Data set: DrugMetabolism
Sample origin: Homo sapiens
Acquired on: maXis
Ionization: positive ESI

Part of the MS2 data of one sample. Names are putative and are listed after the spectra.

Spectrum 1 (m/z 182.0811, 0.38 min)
(182.080,34) precursor
(165.056,74)
(159.964,4)
(147.044,11) C9H7O2+ loss of H2O + NH3
(137.078,8)
(136.075,100) C8H10NO+ loss of CH2O2
(123.044,19) C7H7O2+ loss of C2H5NO
(119.051,6)
Spectrum 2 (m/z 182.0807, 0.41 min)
(182.083,31)
(179.021,4)
(165.054,83) C9H9O3+ loss of NH3
(147.044,14) C9H7O2+ loss of H2O + NH3
(136.075,100) C8H10NO+ loss of CH2O2
(123.044,26) C7H7O2+ loss of C2H5NO
(119.048,3) C8H7O+ loss of CH5NO2
(97.968,4)
(91.053,3)
Spectrum 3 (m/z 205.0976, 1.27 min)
(205.096,5) precursor
(189.066,4)
(188.071,100) C11H10NO2+ loss of NH3
(164.075,4)
(163.006,4)
(159.092,14) C10H11N2+ loss of CH2O2
(146.059,23) C9H8NO+ loss of C2H5NO
(101.988,4)
Spectrum 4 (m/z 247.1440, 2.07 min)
(247.147,23)
(188.071,100) C11H10NO2+ loss of C3H9N
(170.061,5)
(147.063,9)
(146.060,19) C9H8NO+ loss of C5H11NO
(144.082,9)
Spectrum 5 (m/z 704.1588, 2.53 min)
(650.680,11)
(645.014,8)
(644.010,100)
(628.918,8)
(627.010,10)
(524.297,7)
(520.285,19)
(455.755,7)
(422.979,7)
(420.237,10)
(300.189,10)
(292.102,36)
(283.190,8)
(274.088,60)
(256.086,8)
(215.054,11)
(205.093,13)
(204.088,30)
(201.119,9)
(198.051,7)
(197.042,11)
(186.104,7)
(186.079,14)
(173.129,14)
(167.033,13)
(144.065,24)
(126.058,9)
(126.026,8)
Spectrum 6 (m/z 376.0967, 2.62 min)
(333.117,4)
(332.947,5)
(331.051,4)
(325.091,3)
(301.134,5)
(243.051,6)
(242.986,6)
(233.039,8)
(230.025,10) C12H8NO2S+ loss of C5H10N2O3
(229.033,17) C13H9O2S+ loss of C4H9N3O3
(228.034,91)
(212.015,6)
(211.036,4)
(210.019,22)
(198.072,10)
(181.073,55)
(179.026,32) C8H7N2OS+ loss of C9H11NO4
(150.073,12)
(149.070,100) C8H9N2O+
(134.046,7)
(88.956,7)
Spectrum 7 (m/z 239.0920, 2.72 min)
(239.091,100) precursor
(230.078,6)
(221.081,13) C12H13O4+ loss of H2O
(216.007,6)
(215.020,3)
(193.085,84) C11H13O3+ loss of CH2O2
(180.992,5)
(179.113,7)
(179.070,42) C10H11O3+ loss of C2H4O2
(175.074,4) C11H11O2+ loss of CH2O2 + H2O
(165.045,4)
(131.975,6)
(104.026,3)
Spectrum 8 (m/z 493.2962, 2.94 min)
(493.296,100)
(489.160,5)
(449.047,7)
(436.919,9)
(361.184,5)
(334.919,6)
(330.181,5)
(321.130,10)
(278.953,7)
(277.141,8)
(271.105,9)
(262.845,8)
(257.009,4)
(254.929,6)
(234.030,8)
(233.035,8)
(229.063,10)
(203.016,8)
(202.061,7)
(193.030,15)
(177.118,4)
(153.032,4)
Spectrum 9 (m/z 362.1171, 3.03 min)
(362.116,100) precursor
(347.232,1)
(347.104,1)
(346.154,2)
(328.997,1)
(319.156,2)
(307.113,2)
(299.158,1)
(298.155,12) C17H20N3O2+ loss of O2S
(284.133,3)
(269.103,1)
(268.120,1)
(232.108,2) C12H14N3O2+ loss of C5H6O2S
(214.055,11)
(212.041,2)
(197.038,1)
(195.021,7)
(185.974,2)
(182.919,2)
(182.153,2)
(169.107,1)
(168.104,17)
(166.087,5)
(151.097,8)
(150.091,22) C9H12NO+
(149.070,16) C8H9N2O+
(114.889,2)
(89.888,1)
Spectrum 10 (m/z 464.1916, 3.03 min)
(464.192,57) precursor
(420.016,3)
(315.085,3)
(290.175,6) C17H24NO3+ loss of C6H6O6
(290.163,5)
(289.161,16) C14H25O6+ loss of C9H5NO3
(288.161,100) C17H22NO3+ loss of C6H8O6
(260.126,3)
(239.150,4)
(238.932,3)
(234.146,4) C14H20NO2+
(206.078,3)
(203.070,39) C12H11O3+
Spectrum 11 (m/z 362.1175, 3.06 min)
(362.117,100) precursor
(358.898,1)
(333.190,1)
(300.160,2)
(299.158,2)
(299.056,1)
(298.156,17) C17H20N3O2+ loss of O2S
(283.131,2)
(271.138,1)
(268.112,2)
(258.125,1)
(243.121,1)
(227.160,1)
(214.053,8) C9H12NO3S+ loss of C8H8N2O
(196.024,1)
(195.025,8) C13H7S+ loss of C4H13N3O4
(180.020,1)
(174.900,1)
(168.102,18) C9H14NO2+ loss of C8H6N2O2S
(168.058,1) C7H10N3S+ loss of C10H10O4
(166.085,5) C9H12NO2+ loss of C8H8N2O2S
(152.102,1)
(151.095,3)
(150.091,25) C9H12NO+
(149.069,8) C8H9N2O+
(136.074,5) C8H10NO+
(120.080,1) C8H10N+
(118.066,1) C8H8N+
Spectrum 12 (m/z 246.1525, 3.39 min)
(246.151,100) precursor
(229.127,23) C12H21O2S+ loss of NH3
(207.077,5)
(200.144,22) C11H22NS+ loss of CH2O2
(184.207,8)
(158.110,8)
(149.131,6) C11H17+ loss of CH7NO2S
(124.087,7)
(120.011,7) C3H6NO2S+ loss of C9H18
(104.998,9)
(87.025,9) C4H7S+ loss of C8H17NO2
(76.019,7)

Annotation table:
1 (182.0811): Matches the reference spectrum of Tyrosine. Formula C9H11NO3, ion [M+H]+, structure NC(Cc1ccc(O)cc1)C(=O)O. Class: Organic acids and derivatives / Carboxylic acids and derivatives.
2 (182.0807): Level 2: Tyrosine | C9H11NO3 | [M+H]+ | c1(CC(N)C(=O)O)ccc(O)cc1 A positional isomer or stereoisomer could give the same spectrum. Class: Organic acids and derivatives > Carboxylic acids and derivatives.
3 (205.0976): Ion formula C11H13N2O2+; adduct and structure open. Class: Indoles and derivatives.
4 (247.1440): Ion formula C14H19N2O2+; adduct and structure open.
5 (704.1588): Unassigned.
6 (376.0967): C17H17N3O5S, [M+H]+, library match (level 2). SMILES COc1ccc2[nH]c(S(=O)Cc3ncc(C(=O)O)c(OC)c3C)nc2c1
7 (239.0920): C12H15O5+; most likely C12H14O5 as [M+H]+. No structure assigned.
Possible structures for C12H14O5 [M+H]+ (probability): 0.35 3-carboxy-4-methyl-5-propylene-2-furanpropanoic acid, CC=Cc1oc(CCC(=O)O)c(C(=O)O)c1C | 0.14 3,4-dimethyl-5-carboxyethyl-2-furanacrylic acid, Cc1c(C=CC(=O)O)oc(CCC(=O)O)c1C | 0.04 CC1=CC(=O)C(CC(=O)O)(CC(=O)O)C(C)=C1 | 0.03 CC1=CC=C(C)C(CC(=O)O)(CC(=O)O)C1=O | 0.44 something else
8 (493.2962): Not annotated.
9 (362.1171): Best structure, with high confidence: Omeprazole sulfone, COc1ccc2nc(S(=O)(=O)Cc3ncc(C)c(OC)c3C)[nH]c2c1 (C17H19N3O4S, [M+H]+). Class: Benzimidazoles.
Possible structures for C17H19N3O4S [M+H]+ (probability): 0.91 Omeprazole sulfone, COc1ccc2nc(S(=O)(=O)Cc3ncc(C)c(OC)c3C)[nH]c2c1 | 0.09 something else
10 (464.1916): C23H30NO9+; most likely C23H29NO9 as [M+H]+. No structure assigned. Class: Organooxygen compounds.
Possible structures for C23H29NO9 [M+H]+ (probability): 0.20 COc1cc(C=CC=CC(=O)N2CCCCC2)ccc1OC1OC(C(=O)O)C(O)C(O)C1O (in silico) | 0.80 something else
11 (362.1175): Best structure, with high confidence: Omeprazole sulfone, COc1ccc2nc(S(=O)(=O)Cc3ncc(C)c(OC)c3C)[nH]c2c1 (C17H19N3O4S, [M+H]+). Class: Benzimidazoles.
Possible structures for C17H19N3O4S [M+H]+ (probability): 0.93 Omeprazole sulfone, COc1ccc2nc(S(=O)(=O)Cc3ncc(C)c(OC)c3C)[nH]c2c1 | 0.07 something else
12 (246.1525): Ion formula probably C12H24NO2S+.
